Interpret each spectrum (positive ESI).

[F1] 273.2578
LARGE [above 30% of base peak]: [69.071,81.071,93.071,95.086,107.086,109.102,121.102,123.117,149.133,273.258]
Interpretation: Composition C20H33+; not identified further. Collision energy 27.5.
Fragment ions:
  m/z 69.071 C5H9+
  m/z 81.071 C6H9+ loss of C14H24
  m/z 93.071 C7H9+ loss of C13H24
  m/z 95.086 C7H11+ loss of C13H22
  m/z 107.086 C8H11+ loss of C12H22
  m/z 109.102 C8H13+ loss of C12H20
  m/z 121.102 C9H13+ loss of C11H20
  m/z 123.117 C9H15+ loss of C11H18
  m/z 149.133 C11H17+ loss of C9H16
  m/z 273.258 C20H33+ (precursor)

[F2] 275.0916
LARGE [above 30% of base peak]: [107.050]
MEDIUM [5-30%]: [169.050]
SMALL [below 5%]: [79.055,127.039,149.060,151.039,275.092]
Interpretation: [M+H]+, C15H14O5, O=C(CCc1ccc(O)cc1)c1c(O)cc(O)cc1O, phloretin [level 2] Stereochemistry is not determined. (Linear 1,3-diarylpropanoids). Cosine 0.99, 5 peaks. Collision energy 27.5.
Fragment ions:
  m/z 79.055 C6H7+ loss of C9H8O5
  m/z 107.050 C7H7O+ hydroxybenzyl
  m/z 127.039 C6H7O3+ (*c1c(O)cc(O)cc1O)
  m/z 149.060 C9H9O2+ (*C(=O)CCc1ccc(O)cc1)
  m/z 151.039 C8H7O3+ loss of C7H8O2
  m/z 169.050 C8H9O4+ (*CC(=O)c1c(O)cc(O)cc1O)
  m/z 275.092 C15H15O5+ (precursor)

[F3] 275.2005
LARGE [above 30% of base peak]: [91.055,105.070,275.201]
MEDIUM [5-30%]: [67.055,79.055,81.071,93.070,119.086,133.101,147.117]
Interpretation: Composition C18H27O2+; not identified further. Class: Fatty Acyls. Collision energy 27.5.
Fragment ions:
  m/z 67.055 C5H7+
  m/z 79.055 C6H7+ loss of C12H20O2
  m/z 81.071 C6H9+ loss of C12H18O2
  m/z 91.055 C7H7+ loss of C11H20O2
  m/z 93.070 C7H9+ loss of C11H18O2
  m/z 105.070 C8H9+ loss of C10H18O2
  m/z 119.086 C9H11+ loss of C9H16O2
  m/z 133.101 C10H13+ loss of C8H14O2
  m/z 147.117 C11H15+ loss of C7H12O2
  m/z 275.201 C18H27O2+ (precursor)

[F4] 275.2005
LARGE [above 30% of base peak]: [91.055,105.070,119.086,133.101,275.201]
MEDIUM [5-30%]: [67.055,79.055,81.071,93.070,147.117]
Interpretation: Composition C18H27O2+; not identified further. Class: Fatty Acyls. Collision energy 27.5.
Fragment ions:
  m/z 67.055 C5H7+
  m/z 79.055 C6H7+ loss of C12H20O2
  m/z 81.071 C6H9+ loss of C12H18O2
  m/z 91.055 C7H7+ loss of C11H20O2
  m/z 93.070 C7H9+ loss of C11H18O2
  m/z 105.070 C8H9+ loss of C10H18O2
  m/z 119.086 C9H11+ loss of C9H16O2
  m/z 133.101 C10H13+ loss of C8H14O2
  m/z 147.117 C11H15+ loss of C7H12O2
  m/z 275.201 C18H27O2+ (precursor)

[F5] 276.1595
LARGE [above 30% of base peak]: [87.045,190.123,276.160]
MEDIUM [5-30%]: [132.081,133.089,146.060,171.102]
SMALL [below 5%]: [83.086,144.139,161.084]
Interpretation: Composition C16H22NO3+; not identified further. Collision energy 27.5.
Fragment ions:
  m/z 83.086 C6H11+ loss of C10H11NO3
  m/z 87.045 C4H7O2+ loss of C12H15NO
  m/z 132.081 C9H10N+ loss of C7H12O3
  m/z 144.139 C8H18NO+ loss of C8H4O2
  m/z 146.060 C9H8NO+ loss of C7H14O2
  m/z 171.102 C9H15O3+ loss of C7H7N
  m/z 190.123 C12H16NO+ loss of C4H6O2
  m/z 276.160 C16H22NO3+ (precursor)

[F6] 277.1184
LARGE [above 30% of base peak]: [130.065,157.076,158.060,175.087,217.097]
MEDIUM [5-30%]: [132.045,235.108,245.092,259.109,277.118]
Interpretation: Ion C14H17N2O4+, likely [M+H]+ of C14H16N2O4; structure open. Collision energy 27.5.
Fragment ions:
  m/z 130.065 C9H8N+ loss of C5H9NO4
  m/z 132.045 C8H6NO+ loss of C6H11NO3
  m/z 157.076 C10H9N2+ loss of C4H8O4
  m/z 158.060 C10H8NO+ loss of C4H9NO3
  m/z 175.087 C10H11N2O+ loss of C4H6O3
  m/z 217.097 C12H13N2O2+ loss of C2H4O2
  m/z 235.108 C12H15N2O3+ loss of C2H2O
  m/z 245.092 C13H13N2O3+ loss of CH4O
  m/z 259.109 C14H15N2O3+ loss of H2O
  m/z 277.118 C14H17N2O4+ (precursor)
Ranked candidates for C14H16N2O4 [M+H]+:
  COC(=O)C1CC2(O)c3ccccc3NC2N1C(C)=O, p=0.14
  COC(=O)C(Cc1c(O)[nH]c2ccccc12)NC(C)=O, p=0.05
  methyl 2-acetamido-3-(1-hydroxyindol-3-yl)propanoate, COC(=O)C(Cc1cn(O)c2ccccc12)NC(C)=O, p=0.04
  not listed, p=0.77

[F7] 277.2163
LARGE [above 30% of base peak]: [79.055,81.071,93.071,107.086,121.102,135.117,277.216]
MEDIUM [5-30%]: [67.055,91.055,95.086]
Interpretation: Composition C18H29O2+; not identified further. Collision energy 27.5.
Fragment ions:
  m/z 67.055 C5H7+
  m/z 79.055 C6H7+ loss of C12H22O2
  m/z 81.071 C6H9+ loss of C12H20O2
  m/z 91.055 C7H7+ loss of C11H22O2
  m/z 93.071 C7H9+ loss of C11H20O2
  m/z 95.086 C7H11+ loss of C11H18O2
  m/z 107.086 C8H11+ loss of C10H18O2
  m/z 121.102 C9H13+ loss of C9H16O2
  m/z 135.117 C10H15+ loss of C8H14O2
  m/z 277.216 C18H29O2+ (precursor)

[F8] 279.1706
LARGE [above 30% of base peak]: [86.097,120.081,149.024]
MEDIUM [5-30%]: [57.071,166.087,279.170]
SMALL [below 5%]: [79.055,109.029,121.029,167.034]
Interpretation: Ion C15H23N2O3+, likely [M+H]+ of C15H22N2O3; structure open. Class: Carboxylic acids and derivatives. Collision energy 27.5.
Fragment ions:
  m/z 57.071 C4H9+
  m/z 86.097 C5H12N+ loss of C10H11NO3
  m/z 109.029 C6H5O2+ loss of C9H18N2O
  m/z 120.081 C8H10N+ loss of C7H13NO3
  m/z 149.024 C8H5O3+ loss of C7H18N2
  m/z 166.087 C9H12NO2+ loss of C6H11NO
  m/z 279.170 C15H23N2O3+ (precursor)
Ranked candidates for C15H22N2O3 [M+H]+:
  H-Ile-Phe, CCC(C)C(N)C(=O)NC(Cc1ccccc1)C(=O)O, p=0.17
  H-Leu-Phe-OH, CC(C)CC(N)C(=O)NC(Cc1ccccc1)C(=O)O, p=0.06
  not listed, p=0.77

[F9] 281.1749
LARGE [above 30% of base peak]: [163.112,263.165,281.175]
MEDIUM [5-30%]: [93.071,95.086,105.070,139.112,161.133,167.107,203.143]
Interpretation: Composition C16H25O4+; not identified further. Collision energy 27.5.
Fragment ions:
  m/z 93.071 C7H9+ loss of C9H16O4
  m/z 95.086 C7H11+ loss of C9H14O4
  m/z 105.070 C8H9+ loss of C8H16O4
  m/z 139.112 C9H15O+ loss of C7H10O3
  m/z 161.133 C12H17+ loss of C4H8O4
  m/z 163.112 C11H15O+ loss of C5H10O3
  m/z 167.107 C10H15O2+ loss of C6H10O2
  m/z 203.143 C14H19O+ loss of C2H6O3
  m/z 263.165 C16H23O3+ loss of H2O
  m/z 281.175 C16H25O4+ (precursor)

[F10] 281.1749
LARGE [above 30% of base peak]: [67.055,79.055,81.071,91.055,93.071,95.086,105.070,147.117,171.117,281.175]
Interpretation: Composition C16H25O4+; not identified further. Collision energy 27.5.
Fragment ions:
  m/z 67.055 C5H7+
  m/z 79.055 C6H7+
  m/z 81.071 C6H9+
  m/z 91.055 C7H7+ loss of C9H18O4
  m/z 93.071 C7H9+ loss of C9H16O4
  m/z 95.086 C7H11+ loss of C9H14O4
  m/z 105.070 C8H9+ loss of C8H16O4
  m/z 147.117 C11H15+ loss of C5H10O4
  m/z 171.117 C13H15+ loss of C3H10O4
  m/z 281.175 C16H25O4+ (precursor)

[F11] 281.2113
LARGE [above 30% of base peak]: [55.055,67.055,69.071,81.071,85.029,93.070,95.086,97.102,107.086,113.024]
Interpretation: Composition C17H29O3+; not identified further. Collision energy 27.5.
Fragment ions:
  m/z 55.055 C4H7+
  m/z 67.055 C5H7+
  m/z 69.071 C5H9+
  m/z 81.071 C6H9+
  m/z 85.029 C4H5O2+ loss of C13H24O
  m/z 93.070 C7H9+ loss of C10H20O3
  m/z 95.086 C7H11+ loss of C10H18O3
  m/z 97.102 C7H13+ loss of C10H16O3
  m/z 107.086 C8H11+ loss of C9H18O3
  m/z 113.024 C5H5O3+ loss of C12H24
Ranked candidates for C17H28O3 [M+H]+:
  3-tridecylfuran-2,5-dione, CCCCCCCCCCCCCC1=CC(=O)OC1=O, p=0.17
  2-[(Z,1R)-1-hydroxytridec-2-enyl]-2H-furan-5-one, CCCCCCCCCCC=CC(O)C1C=CC(=O)O1, p=0.04
  not listed, p=0.79

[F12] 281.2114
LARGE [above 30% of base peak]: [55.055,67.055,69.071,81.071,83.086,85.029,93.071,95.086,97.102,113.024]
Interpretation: Composition C17H29O3+; not identified further. Collision energy 27.5.
Fragment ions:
  m/z 55.055 C4H7+
  m/z 67.055 C5H7+
  m/z 69.071 C5H9+
  m/z 81.071 C6H9+
  m/z 83.086 C6H11+ loss of C11H18O3
  m/z 85.029 C4H5O2+ loss of C13H24O
  m/z 93.071 C7H9+ loss of C10H20O3
  m/z 95.086 C7H11+ loss of C10H18O3
  m/z 97.102 C7H13+ loss of C10H16O3
  m/z 113.024 C5H5O3+ loss of C12H24

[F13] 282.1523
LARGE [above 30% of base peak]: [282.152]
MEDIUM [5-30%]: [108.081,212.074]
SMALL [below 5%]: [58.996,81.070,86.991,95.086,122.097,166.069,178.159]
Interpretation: Composition C15H24NO2S+; not identified further. Class: Carboxylic acids and derivatives. Collision energy 27.5.
Fragment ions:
  m/z 58.996 C2H3S+
  m/z 81.070 C6H9+
  m/z 86.991 C3H3OS+ loss of C12H21NO
  m/z 95.086 C7H11+ loss of C8H13NO2S
  m/z 108.081 C7H10N+ loss of C8H14O2S
  m/z 122.097 C8H12N+ loss of C7H12O2S
  m/z 166.069 C9H12NS+ loss of C6H12O2
  m/z 178.159 C12H20N+ loss of C3H4O2S
  m/z 212.074 C10H14NO2S+ loss of C5H10
  m/z 282.152 C15H24NO2S+ (precursor)

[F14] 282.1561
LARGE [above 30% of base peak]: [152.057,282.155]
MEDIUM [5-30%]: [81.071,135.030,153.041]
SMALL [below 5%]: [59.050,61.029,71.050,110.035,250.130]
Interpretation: Ion C12H20N5O3+, likely [M+H]+ of C12H19N5O3; structure open. Class: Imidazopyrimidines. Collision energy 27.5.
Fragment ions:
  m/z 81.071 C6H9+
  m/z 135.030 C5H3N4O+ loss of C7H17NO2
  m/z 152.057 C5H6N5O+ loss of C7H14O2
  m/z 153.041 C5H5N4O2+ loss of C7H15NO
  m/z 282.155 C12H20N5O3+ (precursor)

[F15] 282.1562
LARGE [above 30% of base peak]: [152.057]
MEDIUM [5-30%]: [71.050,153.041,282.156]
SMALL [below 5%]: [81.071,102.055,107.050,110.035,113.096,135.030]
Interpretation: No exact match. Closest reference: Omaciclovir, Nc1nc(=O)c2ncn(CC(CO)CCO)c2[nH]1 ([M+H]+ 254.1248), shifted by +28.0313 (+C2H4). (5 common, 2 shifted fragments) Likely C12H19N5O3, observed as [M+H]+. The formula is firmer than the structure. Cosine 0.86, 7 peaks. Collision energy 27.5.
Fragment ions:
  m/z 71.050 C4H7O+
  m/z 110.035 C4H4N3O+ loss of C8H16N2O2
  m/z 113.096 C7H13O+ loss of C5H7N5O2
  m/z 135.030 C5H3N4O+ loss of C7H17NO2
  m/z 152.057 C5H6N5O+ loss of C7H14O2
  m/z 153.041 C5H5N4O2+ loss of C7H15NO
  m/z 282.156 C12H20N5O3+ (precursor)

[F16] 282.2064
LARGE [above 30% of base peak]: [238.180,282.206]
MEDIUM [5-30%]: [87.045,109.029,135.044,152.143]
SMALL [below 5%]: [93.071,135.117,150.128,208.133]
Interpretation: Tentative composition C16H28NO3+. Collision energy 27.5.
Fragment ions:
  m/z 87.045 C4H7O2+ loss of C12H21NO
  m/z 109.029 C6H5O2+ loss of C10H23NO
  m/z 135.044 C8H7O2+ loss of C8H21NO
  m/z 152.143 C10H18N+ loss of C6H10O3
  m/z 208.133 C12H18NO2+ loss of C4H10O
  m/z 238.180 C14H24NO2+ loss of C2H4O
  m/z 282.206 C16H28NO3+ (precursor)

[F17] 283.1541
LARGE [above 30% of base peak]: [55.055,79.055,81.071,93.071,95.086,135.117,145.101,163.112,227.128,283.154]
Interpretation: Ion C15H23O5+, likely [M+H]+ of C15H22O5; structure open. Collision energy 27.5.
Fragment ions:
  m/z 55.055 C4H7+
  m/z 79.055 C6H7+
  m/z 81.071 C6H9+
  m/z 93.071 C7H9+ loss of C8H14O5
  m/z 95.086 C7H11+ loss of C8H12O5
  m/z 135.117 C10H15+ loss of C5H8O5
  m/z 145.101 C11H13+ loss of C4H10O5
  m/z 163.112 C11H15O+ loss of C4H8O4
  m/z 227.128 C12H19O4+ loss of C3H4O
  m/z 283.154 C15H23O5+ (precursor)

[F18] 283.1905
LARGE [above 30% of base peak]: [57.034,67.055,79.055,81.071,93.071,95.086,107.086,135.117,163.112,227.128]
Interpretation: Composition C16H27O4+; not identified further. Collision energy 27.5.
Fragment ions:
  m/z 57.034 C3H5O+
  m/z 67.055 C5H7+
  m/z 79.055 C6H7+
  m/z 81.071 C6H9+
  m/z 93.071 C7H9+ loss of C9H18O4
  m/z 95.086 C7H11+ loss of C9H16O4
  m/z 107.086 C8H11+ loss of C8H16O4
  m/z 135.117 C10H15+ loss of C6H12O4
  m/z 163.112 C11H15O+ loss of C5H12O3
  m/z 227.128 C12H19O4+ loss of C4H8

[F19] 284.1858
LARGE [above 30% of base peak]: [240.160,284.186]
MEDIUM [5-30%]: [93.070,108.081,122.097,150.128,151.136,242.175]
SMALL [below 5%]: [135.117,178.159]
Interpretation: Composition C15H26NO4+; not identified further. Collision energy 27.5.
Fragment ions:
  m/z 93.070 C7H9+ loss of C8H17NO4
  m/z 108.081 C7H10N+ loss of C8H16O4
  m/z 122.097 C8H12N+ loss of C7H14O4
  m/z 135.117 C10H15+ loss of C5H11NO4
  m/z 150.128 C10H16N+ loss of C5H10O4
  m/z 178.159 C12H20N+ loss of C3H6O4
  m/z 240.160 C13H22NO3+ loss of C2H4O
  m/z 242.175 C13H24NO3+ loss of C2H2O
  m/z 284.186 C15H26NO4+ (precursor)

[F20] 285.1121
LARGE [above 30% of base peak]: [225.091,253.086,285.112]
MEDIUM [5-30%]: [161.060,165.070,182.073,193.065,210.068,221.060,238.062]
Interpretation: Composition C17H17O4+; not identified further. Collision energy 27.5.
Fragment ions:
  m/z 161.060 C10H9O2+ loss of C7H8O2
  m/z 165.070 C13H9+ loss of C4H8O4
  m/z 193.065 C14H9O+ loss of C3H8O3
  m/z 210.068 C14H10O2+•
  m/z 221.060 C15H9O2+ loss of C2H8O2
  m/z 225.091 C15H13O2+ loss of C2H4O2
  m/z 253.086 C16H13O3+ loss of CH4O
  m/z 285.112 C17H17O4+ (precursor)

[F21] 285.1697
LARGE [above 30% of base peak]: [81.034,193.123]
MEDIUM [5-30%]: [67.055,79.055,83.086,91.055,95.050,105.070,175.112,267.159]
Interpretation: Ion C15H25O5+, likely [M+H]+ of C15H24O5; structure open. Class: Fatty Acyls. Collision energy 27.5.
Fragment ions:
  m/z 67.055 C5H7+
  m/z 79.055 C6H7+
  m/z 81.034 C5H5O+
  m/z 83.086 C6H11+
  m/z 91.055 C7H7+ loss of C8H18O5
  m/z 95.050 C6H7O+ loss of C9H18O4
  m/z 105.070 C8H9+ loss of C7H16O5
  m/z 175.112 C12H15O+ loss of C3H10O4
  m/z 193.123 C12H17O2+ loss of C3H8O3
  m/z 267.159 C15H23O4+ loss of H2O
Ranked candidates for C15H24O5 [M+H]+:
  O=C(CCCCCCCc1ccco1)OCC(O)CO (in silico), p=0.11
  CCC=CCC1C(=O)CCC1CC(=O)OCC(O)CO, p=0.10
  not listed, p=0.79

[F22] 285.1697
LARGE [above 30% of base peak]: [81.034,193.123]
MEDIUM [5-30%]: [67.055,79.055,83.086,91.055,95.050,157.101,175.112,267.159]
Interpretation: Ion C15H25O5+, likely [M+H]+ of C15H24O5; structure open. Class: Fatty Acyls. Collision energy 27.5.
Fragment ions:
  m/z 67.055 C5H7+
  m/z 79.055 C6H7+
  m/z 81.034 C5H5O+
  m/z 83.086 C6H11+
  m/z 91.055 C7H7+ loss of C8H18O5
  m/z 95.050 C6H7O+ loss of C9H18O4
  m/z 157.101 C12H13+ loss of C3H12O5
  m/z 175.112 C12H15O+ loss of C3H10O4
  m/z 193.123 C12H17O2+ loss of C3H8O3
  m/z 267.159 C15H23O4+ loss of H2O
Ranked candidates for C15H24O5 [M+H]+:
  O=C(CCCCCCCc1ccco1)OCC(O)CO (in silico), p=0.11
  CCC=CCC1C(=O)CCC1CC(=O)OCC(O)CO, p=0.10
  not listed, p=0.79

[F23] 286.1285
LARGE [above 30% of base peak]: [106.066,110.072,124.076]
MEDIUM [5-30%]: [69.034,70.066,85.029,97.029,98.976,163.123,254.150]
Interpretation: Ion C13H20NO6+, likely [M+H]+ of C13H19NO6; structure open. Collision energy 27.5.
Fragment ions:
  m/z 69.034 C4H5O+
  m/z 70.066 C4H8N+
  m/z 85.029 C4H5O2+
  m/z 97.029 C5H5O2+ loss of C8H15NO4
  m/z 106.066 C7H8N+ loss of C6H12O6
  m/z 124.076 C7H10NO+ loss of C6H10O5

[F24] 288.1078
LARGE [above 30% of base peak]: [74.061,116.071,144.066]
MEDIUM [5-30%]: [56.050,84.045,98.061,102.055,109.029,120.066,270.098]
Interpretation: Composition C12H18NO7+; not identified further. Class: Carboxylic acids and derivatives. Collision energy 27.5.
Fragment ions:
  m/z 56.050 C3H6N+
  m/z 74.061 C3H8NO+
  m/z 84.045 C4H6NO+
  m/z 98.061 C5H8NO+ loss of C7H10O6
  m/z 102.055 C4H8NO2+ loss of C8H10O5
  m/z 109.029 C6H5O2+ loss of C6H13NO5
  m/z 116.071 C5H10NO2+ loss of C7H8O5
  m/z 120.066 C4H10NO3+ loss of C8H8O4
  m/z 144.066 C6H10NO3+ loss of C6H8O4
  m/z 270.098 C12H16NO6+ loss of H2O

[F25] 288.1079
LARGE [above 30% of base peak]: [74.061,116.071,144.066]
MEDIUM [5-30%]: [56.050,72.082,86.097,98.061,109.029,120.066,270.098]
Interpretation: Composition C12H18NO7+; not identified further. Class: Carboxylic acids and derivatives. Collision energy 27.5.
Fragment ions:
  m/z 56.050 C3H6N+
  m/z 72.082 C4H10N+
  m/z 74.061 C3H8NO+
  m/z 86.097 C5H12N+
  m/z 98.061 C5H8NO+ loss of C7H10O6
  m/z 109.029 C6H5O2+ loss of C6H13NO5
  m/z 116.071 C5H10NO2+ loss of C7H8O5
  m/z 120.066 C4H10NO3+ loss of C8H8O4
  m/z 144.066 C6H10NO3+ loss of C6H8O4
  m/z 270.098 C12H16NO6+ loss of H2O

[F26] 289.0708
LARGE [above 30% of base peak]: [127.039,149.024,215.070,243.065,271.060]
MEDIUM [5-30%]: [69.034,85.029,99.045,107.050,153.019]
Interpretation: Formula C15H12O6, ion [M+H]+. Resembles Dihydrokaempferol (O=C1c2c(O)cc(O)cc2OC(c2ccc(O)cc2)C1O) but not peak for peak; possibly an isomer. Alternative with the same formula: Maesopsin (O=C1c2c(O)cc(O)cc2OC1(O)Cc1ccc(O)cc1). (Phenylpropanoids and polyketides / Flavonoids). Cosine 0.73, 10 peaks. Collision energy 27.5.
Fragment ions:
  m/z 107.050 C7H7O+ loss of C8H6O5
  m/z 149.024 C8H5O3+ loss of C7H8O3
  m/z 153.019 C7H5O4+ loss of C8H8O2
  m/z 215.070 C13H11O3+ loss of C2H2O3
  m/z 243.065 C14H11O4+ loss of CH2O2
  m/z 271.060 C15H11O5+ loss of H2O

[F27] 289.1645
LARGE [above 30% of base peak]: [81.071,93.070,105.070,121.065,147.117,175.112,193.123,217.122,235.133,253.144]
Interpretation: Ion C14H25O6+, likely [M+H]+ of C14H24O6; structure open. Collision energy 27.5.
Fragment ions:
  m/z 81.071 C6H9+
  m/z 93.070 C7H9+ loss of C7H16O6
  m/z 105.070 C8H9+ loss of C6H16O6
  m/z 121.065 C8H9O+ loss of C6H16O5
  m/z 147.117 C11H15+ loss of C3H10O6
  m/z 175.112 C12H15O+ loss of C2H10O5
  m/z 193.123 C12H17O2+ loss of C2H8O4
  m/z 217.122 C14H17O2+ loss of H8O4
  m/z 235.133 C14H19O3+ loss of 3 H2O
  m/z 253.144 C14H21O4+ loss of 2 H2O
Ranked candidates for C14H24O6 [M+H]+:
  3,10-dihydroxy-4,9-dimethyldodec-6-enedioic acid, CC(CC=CCC(C)C(O)CC(=O)O)C(O)CC(=O)O, p=0.30
  not listed, p=0.70

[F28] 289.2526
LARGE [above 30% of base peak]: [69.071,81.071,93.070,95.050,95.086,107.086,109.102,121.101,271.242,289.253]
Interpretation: Composition C20H33O+; not identified further. Collision energy 27.5.
Fragment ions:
  m/z 69.071 C5H9+
  m/z 81.071 C6H9+
  m/z 93.070 C7H9+ loss of C13H24O
  m/z 95.050 C6H7O+ loss of C14H26
  m/z 95.086 C7H11+ loss of C13H22O
  m/z 107.086 C8H11+ loss of C12H22O
  m/z 109.102 C8H13+ loss of C12H20O
  m/z 121.101 C9H13+ loss of C11H20O
  m/z 271.242 C20H31+ loss of H2O
  m/z 289.253 C20H33O+ (precursor)

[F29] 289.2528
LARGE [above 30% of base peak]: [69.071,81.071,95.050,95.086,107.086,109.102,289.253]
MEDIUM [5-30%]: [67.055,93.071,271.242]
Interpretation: Composition C20H33O+; not identified further. Collision energy 27.5.
Fragment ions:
  m/z 67.055 C5H7+
  m/z 69.071 C5H9+
  m/z 81.071 C6H9+
  m/z 93.071 C7H9+ loss of C13H24O
  m/z 95.050 C6H7O+ loss of C14H26
  m/z 95.086 C7H11+ loss of C13H22O
  m/z 107.086 C8H11+ loss of C12H22O
  m/z 109.102 C8H13+ loss of C12H20O
  m/z 271.242 C20H31+ loss of H2O
  m/z 289.253 C20H33O+ (precursor)

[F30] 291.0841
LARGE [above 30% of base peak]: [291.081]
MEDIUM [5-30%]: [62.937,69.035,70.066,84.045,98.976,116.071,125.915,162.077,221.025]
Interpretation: No annotation. Collision energy 27.5.

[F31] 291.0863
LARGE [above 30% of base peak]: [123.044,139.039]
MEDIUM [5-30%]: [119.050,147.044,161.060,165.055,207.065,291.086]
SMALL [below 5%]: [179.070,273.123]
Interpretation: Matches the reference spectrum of epicatechin. Formula C15H14O6, ion [M+H]+, structure Oc1cc(O)c2c(c1)OC(c1ccc(O)c(O)c1)C(O)C2. The spectrum does not separate it from 3`,4,4`,5,7-Pentahydroxyflavan (Oc1cc(O)c2c(c1)OC(c1ccc(O)c(O)c1)CC2O). Class: Flavonoids. Collision energy 27.5.
Fragment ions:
  m/z 119.050 C8H7O+ loss of C7H8O5
  m/z 123.044 C7H7O2+ loss of C8H8O4
  m/z 139.039 C7H7O3+ loss of C8H8O3
  m/z 147.044 C9H7O2+ loss of C6H8O4
  m/z 161.060 C10H9O2+ loss of C5H6O4
  m/z 165.055 C9H9O3+ loss of C6H6O3
  m/z 179.070 C10H11O3+ loss of C5H4O3
  m/z 207.065 C11H11O4+ loss of C4H4O2
  m/z 291.086 C15H15O6+ (precursor)

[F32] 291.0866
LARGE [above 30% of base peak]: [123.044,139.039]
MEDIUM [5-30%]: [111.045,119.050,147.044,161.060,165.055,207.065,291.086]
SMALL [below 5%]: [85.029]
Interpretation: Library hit: epicatechin; C15H14O6; [M+H]+; Oc1cc(O)c2c(c1)OC(c1ccc(O)c(O)c1)C(O)C2. The spectrum does not separate it from 3`,4,4`,5,7-Pentahydroxyflavan (Oc1cc(O)c2c(c1)OC(c1ccc(O)c(O)c1)CC2O). Belongs to Phenylpropanoids and polyketides / Flavonoids. Collision energy 27.5.
Fragment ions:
  m/z 111.045 C6H7O2+ loss of C9H8O4
  m/z 119.050 C8H7O+ loss of C7H8O5
  m/z 123.044 C7H7O2+ loss of C8H8O4
  m/z 139.039 C7H7O3+ loss of C8H8O3
  m/z 147.044 C9H7O2+ loss of C6H8O4
  m/z 161.060 C10H9O2+ loss of C5H6O4
  m/z 165.055 C9H9O3+ loss of C6H6O3
  m/z 207.065 C11H11O4+ loss of C4H4O2
  m/z 291.086 C15H15O6+ (precursor)

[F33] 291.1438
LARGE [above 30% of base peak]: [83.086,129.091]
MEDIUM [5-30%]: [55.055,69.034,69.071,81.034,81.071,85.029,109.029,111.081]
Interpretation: Ion C13H23O7+, likely [M+H]+ of C13H22O7; structure open. Collision energy 27.5.
Fragment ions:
  m/z 55.055 C4H7+
  m/z 69.034 C4H5O+
  m/z 69.071 C5H9+
  m/z 81.034 C5H5O+
  m/z 81.071 C6H9+
  m/z 83.086 C6H11+
  m/z 85.029 C4H5O2+
  m/z 109.029 C6H5O2+ loss of C7H18O5
  m/z 111.081 C7H11O+ loss of C6H12O6
  m/z 129.091 C7H13O2+ loss of C6H10O5

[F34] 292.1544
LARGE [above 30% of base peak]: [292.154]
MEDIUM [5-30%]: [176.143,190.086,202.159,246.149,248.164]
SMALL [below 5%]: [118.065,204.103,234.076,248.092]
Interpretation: Ion C16H22NO4+, likely [M+H]+ of C16H21NO4; structure open. Collision energy 27.5.
Fragment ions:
  m/z 118.065 C8H8N+ loss of C8H14O4
  m/z 176.143 C12H18N+ loss of C4H4O4
  m/z 190.086 C11H12NO2+ loss of C5H10O2
  m/z 202.159 C14H20N+ loss of C2H2O4
  m/z 204.103 C12H14NO2+ loss of C4H8O2
  m/z 234.076 C12H12NO4+ loss of C4H10
  m/z 246.149 C15H20NO2+ loss of CH2O2
  m/z 248.092 C13H14NO4+ loss of C3H8
  m/z 248.164 C15H22NO2+ loss of CO2
  m/z 292.154 C16H22NO4+ (precursor)

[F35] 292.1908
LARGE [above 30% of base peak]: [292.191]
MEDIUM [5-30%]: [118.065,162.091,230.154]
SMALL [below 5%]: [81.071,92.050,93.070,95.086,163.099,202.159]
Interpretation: Ion C17H26NO3+, likely [M+H]+ of C17H25NO3; structure open. Collision energy 27.5.
Fragment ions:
  m/z 81.071 C6H9+
  m/z 92.050 C6H6N+
  m/z 93.070 C7H9+ loss of C10H17NO3
  m/z 95.086 C7H11+ loss of C10H15NO3
  m/z 118.065 C8H8N+ loss of C9H18O3
  m/z 162.091 C10H12NO+ loss of C7H14O2
  m/z 163.099 C10H13NO+•
  m/z 202.159 C14H20N+ loss of C3H6O3
  m/z 230.154 C15H20NO+ loss of C2H6O2
  m/z 292.191 C17H26NO3+ (precursor)

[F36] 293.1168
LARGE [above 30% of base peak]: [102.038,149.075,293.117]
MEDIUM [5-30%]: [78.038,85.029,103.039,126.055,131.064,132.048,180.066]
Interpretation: Composition C11H21N2O5S+; not identified further. Collision energy 27.5.
Fragment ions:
  m/z 78.038 C2H8NS+
  m/z 85.029 C4H5O2+
  m/z 102.038 C4H8NS+ loss of C7H13NO5
  m/z 103.039 C4H7O3+ loss of C7H14N2O2S
  m/z 126.055 C6H8NO2+ loss of C5H13NO3S
  m/z 131.064 C5H11N2S+ loss of C6H10O5
  m/z 132.048 C5H10NOS+ loss of C6H11NO4
  m/z 149.075 C5H13N2OS+ loss of C6H8O4
  m/z 180.066 C9H10NO3+ loss of C2H11NO2S
  m/z 293.117 C11H21N2O5S+ (precursor)

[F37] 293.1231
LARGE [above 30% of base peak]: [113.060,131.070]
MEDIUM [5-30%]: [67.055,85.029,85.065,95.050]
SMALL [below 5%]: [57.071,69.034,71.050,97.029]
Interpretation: Composition C12H21O8+; not identified further. Collision energy 27.5.
Fragment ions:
  m/z 67.055 C5H7+
  m/z 71.050 C4H7O+
  m/z 85.029 C4H5O2+
  m/z 85.065 C5H9O+
  m/z 95.050 C6H7O+ loss of C6H14O7
  m/z 113.060 C6H9O2+ loss of C6H12O6
  m/z 131.070 C6H11O3+ loss of C6H10O5
Ranked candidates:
  Parasorboside, CC1CC(OC2OC(CO)C(O)C(O)C2O)CC(=O)O1 as [M+H]+, p=0.07
  CC(CC(O)CC(=O)O)OC1OC(CO)C(O)C(O)C1O as [M+H-H2O]+, p=0.04
  not listed, p=0.89

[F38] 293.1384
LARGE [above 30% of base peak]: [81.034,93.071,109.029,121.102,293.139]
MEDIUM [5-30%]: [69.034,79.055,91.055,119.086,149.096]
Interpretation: Composition C16H21O5+; not identified further. Collision energy 27.5.
Fragment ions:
  m/z 69.034 C4H5O+
  m/z 79.055 C6H7+
  m/z 81.034 C5H5O+
  m/z 91.055 C7H7+
  m/z 93.071 C7H9+
  m/z 109.029 C6H5O2+ loss of C10H16O3
  m/z 119.086 C9H11+ loss of C7H10O5
  m/z 121.102 C9H13+ loss of C7H8O5
  m/z 149.096 C10H13O+ loss of C6H8O4
  m/z 293.139 C16H21O5+ (precursor)

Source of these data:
Source given for the study: Melia azedarach
Instrument: Q Exactive
Title: Reference metabolome of Melia azedarach, several tissues, redundant spectra removed
